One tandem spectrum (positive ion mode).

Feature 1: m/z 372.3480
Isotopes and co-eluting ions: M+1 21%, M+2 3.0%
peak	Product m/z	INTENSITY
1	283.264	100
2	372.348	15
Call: The ion is C22H46NO3+. Retention time: 180 s. CE 27.5.
Assigned peaks: 372.348 = precursor; 283.264 = C18H35O2+ (C4H11NO lost)

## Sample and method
Species: Homo sapiens
Instrument: Thermo Q Exactive Orbitrap
Extract: acetonitrile phase (polar lipids)
Material: adipose tissue
Clinical group: healthy
This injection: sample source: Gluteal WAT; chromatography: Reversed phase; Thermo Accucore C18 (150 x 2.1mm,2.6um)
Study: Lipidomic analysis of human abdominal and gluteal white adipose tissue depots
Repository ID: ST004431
